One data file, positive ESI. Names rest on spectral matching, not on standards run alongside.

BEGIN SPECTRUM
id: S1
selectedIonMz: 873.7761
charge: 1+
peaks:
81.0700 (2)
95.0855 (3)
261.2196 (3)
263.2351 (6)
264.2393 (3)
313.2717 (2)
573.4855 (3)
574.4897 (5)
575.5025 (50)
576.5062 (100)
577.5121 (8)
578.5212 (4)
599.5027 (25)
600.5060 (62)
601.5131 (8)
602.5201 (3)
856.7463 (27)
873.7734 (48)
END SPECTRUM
Unknown.

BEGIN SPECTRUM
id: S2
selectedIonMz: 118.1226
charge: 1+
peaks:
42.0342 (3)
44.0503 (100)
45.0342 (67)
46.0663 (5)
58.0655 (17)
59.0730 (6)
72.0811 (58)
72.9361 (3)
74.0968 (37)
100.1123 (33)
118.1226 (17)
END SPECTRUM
Putatively N,N-Diethylethanolamine (C6H15NO, [M+H]+): CCN(CC)CCO. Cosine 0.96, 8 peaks.
Fragment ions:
118.1226 C6H16NO+ precursor
100.1123 C6H14N+ (H2O lost)
74.0968 C4H12N+ (C2H4O lost)
72.0811 C4H10N+ (C2H6O lost)
58.0655 C3H8N+ (C3H8O lost)
46.0663 C2H8N+ (C4H8O lost)
45.0342 C2H5O+ (C4H11N lost)
44.0503 C2H6N+ (C4H10O lost)

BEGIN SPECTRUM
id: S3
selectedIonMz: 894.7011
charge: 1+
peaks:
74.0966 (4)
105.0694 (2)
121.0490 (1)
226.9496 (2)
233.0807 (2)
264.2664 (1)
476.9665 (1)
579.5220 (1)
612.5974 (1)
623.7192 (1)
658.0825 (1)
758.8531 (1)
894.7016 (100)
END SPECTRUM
Unassigned.

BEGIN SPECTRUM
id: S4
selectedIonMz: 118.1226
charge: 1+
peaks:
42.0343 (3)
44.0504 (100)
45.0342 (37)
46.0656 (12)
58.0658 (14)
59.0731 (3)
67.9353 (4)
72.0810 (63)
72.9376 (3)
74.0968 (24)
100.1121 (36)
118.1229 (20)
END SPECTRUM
Putatively N,N-Diethylethanolamine (C6H15NO, [M+H]+): CCN(CC)CCO. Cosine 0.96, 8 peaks.
Fragment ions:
118.1229 C6H16NO+ precursor
100.1121 C6H14N+ (H2O lost)
74.0968 C4H12N+ (C2H4O lost)
72.0810 C4H10N+ (C2H6O lost)
58.0658 C3H8N+ (C3H8O lost)
46.0656 C2H8N+ (C4H8O lost)
45.0342 C2H5O+ (C4H11N lost)
44.0504 C2H6N+ (C4H10O lost)

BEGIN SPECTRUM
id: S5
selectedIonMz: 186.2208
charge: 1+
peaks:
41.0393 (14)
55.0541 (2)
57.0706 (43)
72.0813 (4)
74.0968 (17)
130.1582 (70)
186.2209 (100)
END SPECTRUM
Putatively Tributylamine (C12H27N, [M+H]+): CCCCN(CCCC)CCCC. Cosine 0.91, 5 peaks.
Fragment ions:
186.2209 C12H28N+ precursor
130.1582 C8H20N+ (C4H8 lost)
74.0968 C4H12N+ (C8H16 lost)
72.0813 C4H10N+ (C8H18 lost)
57.0706 C4H9+ (C8H19N lost)

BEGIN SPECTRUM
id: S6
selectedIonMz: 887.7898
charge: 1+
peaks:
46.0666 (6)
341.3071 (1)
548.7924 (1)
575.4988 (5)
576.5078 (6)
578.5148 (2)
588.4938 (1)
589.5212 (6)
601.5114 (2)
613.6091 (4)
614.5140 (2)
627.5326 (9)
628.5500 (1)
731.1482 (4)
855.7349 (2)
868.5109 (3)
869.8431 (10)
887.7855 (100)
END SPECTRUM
No annotation.

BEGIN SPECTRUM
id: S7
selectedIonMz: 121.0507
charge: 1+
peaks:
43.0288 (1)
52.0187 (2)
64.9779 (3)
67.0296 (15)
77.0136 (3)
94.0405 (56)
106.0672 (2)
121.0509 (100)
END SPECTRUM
Level 2: Purine | C5H4N4 | [M+H]+ | n1c[nH]c2ncncc12. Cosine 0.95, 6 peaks.
Fragment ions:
121.0509 C5H5N4+ precursor
94.0405 C4H4N3+ (HCN lost)
77.0136 C4HN2+ (CH4N2 lost)
67.0296 C3H3N2+ (C2H2N2 lost)
52.0187 C3H2N+ (C2H3N3 lost)

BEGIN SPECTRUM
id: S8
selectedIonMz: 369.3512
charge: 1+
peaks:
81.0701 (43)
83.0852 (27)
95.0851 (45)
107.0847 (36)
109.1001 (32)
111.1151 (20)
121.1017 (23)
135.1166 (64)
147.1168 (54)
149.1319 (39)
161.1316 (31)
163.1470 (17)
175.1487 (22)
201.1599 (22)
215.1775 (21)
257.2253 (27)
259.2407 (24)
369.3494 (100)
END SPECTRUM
Composition C27H45+; not identified further. Confidence 1.00.
Fragment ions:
369.3494 C27H45+ precursor
259.2407 C19H31+ (C8H14 lost)
257.2253 C19H29+ (C8H16 lost)
215.1775 C16H23+ (C11H22 lost)
175.1487 C13H19+ (C14H26 lost)
163.1470 C12H19+
161.1316 C12H17+
149.1319 C11H17+
147.1168 C11H15+
135.1166 C10H15+
121.1017 C9H13+
111.1151 C8H15+
109.1001 C8H13+
107.0847 C8H11+
95.0851 C7H11+
83.0852 C6H11+
81.0701 C6H9+

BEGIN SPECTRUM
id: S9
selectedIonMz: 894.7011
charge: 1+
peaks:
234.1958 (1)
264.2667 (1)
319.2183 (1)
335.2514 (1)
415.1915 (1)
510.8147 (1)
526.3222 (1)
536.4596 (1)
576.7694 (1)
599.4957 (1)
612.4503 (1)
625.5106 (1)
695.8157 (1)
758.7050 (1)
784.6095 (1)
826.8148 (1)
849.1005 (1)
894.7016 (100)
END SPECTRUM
Unknown.

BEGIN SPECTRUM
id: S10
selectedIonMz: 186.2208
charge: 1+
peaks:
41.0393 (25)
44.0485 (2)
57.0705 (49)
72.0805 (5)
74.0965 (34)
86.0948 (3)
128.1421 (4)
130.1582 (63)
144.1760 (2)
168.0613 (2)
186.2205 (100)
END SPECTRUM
Neutral formula C12H27N ([M+H]+); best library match Tributylamine, SMILES N(CCCC)(CCCC)CCCC. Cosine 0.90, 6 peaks.
Fragment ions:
186.2205 C12H28N+ precursor
130.1582 C8H20N+ (C4H8 lost)
128.1421 C8H18N+ (C4H10 lost)
86.0948 C5H12N+ (C7H16 lost)
74.0965 C4H12N+ (C8H16 lost)
72.0805 C4H10N+ (C8H18 lost)
57.0705 C4H9+ (C8H19N lost)

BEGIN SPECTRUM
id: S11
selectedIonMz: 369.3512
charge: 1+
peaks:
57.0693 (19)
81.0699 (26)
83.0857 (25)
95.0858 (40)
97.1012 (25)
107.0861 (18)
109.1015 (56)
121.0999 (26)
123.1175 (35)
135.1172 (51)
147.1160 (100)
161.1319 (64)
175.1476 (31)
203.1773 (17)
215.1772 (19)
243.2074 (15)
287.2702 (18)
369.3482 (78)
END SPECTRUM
Composition C27H45+; not identified further. Confidence 1.00.
Fragment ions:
369.3482 C27H45+ precursor
287.2702 C21H35+ (C6H10 lost)
215.1772 C16H23+ (C11H22 lost)
203.1773 C15H23+ (C12H22 lost)
175.1476 C13H19+ (C14H26 lost)
161.1319 C12H17+
147.1160 C11H15+
135.1172 C10H15+
123.1175 C9H15+
121.0999 C9H13+
109.1015 C8H13+
107.0861 C8H11+
97.1012 C7H13+
95.0858 C7H11+
83.0857 C6H11+
81.0699 C6H9+
57.0693 C4H9+

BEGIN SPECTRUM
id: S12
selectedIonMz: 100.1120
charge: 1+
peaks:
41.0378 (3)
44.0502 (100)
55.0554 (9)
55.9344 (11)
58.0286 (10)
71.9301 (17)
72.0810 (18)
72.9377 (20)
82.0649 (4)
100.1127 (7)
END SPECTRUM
Ion C6H14N+, likely [M+H]+ of C6H13N; structure open. Confidence 0.96.
Fragment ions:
100.1127 C6H14N+ precursor
72.0810 C4H10N+ (C2H4 lost)
55.0554 C4H7+ (C2H7N lost)
44.0502 C2H6N+ (C4H8 lost)
Chance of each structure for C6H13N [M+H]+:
CC1CCCCN1 0.13
Cyclohexylamine, NC1CCCCC1 0.06
2,5-dimethylpyrrolidine, CC1CCC(C)N1 0.03
none of these 0.78

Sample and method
Organism: Homo sapiens
Instrument: 6545 Q-TOF LC/MS
Title: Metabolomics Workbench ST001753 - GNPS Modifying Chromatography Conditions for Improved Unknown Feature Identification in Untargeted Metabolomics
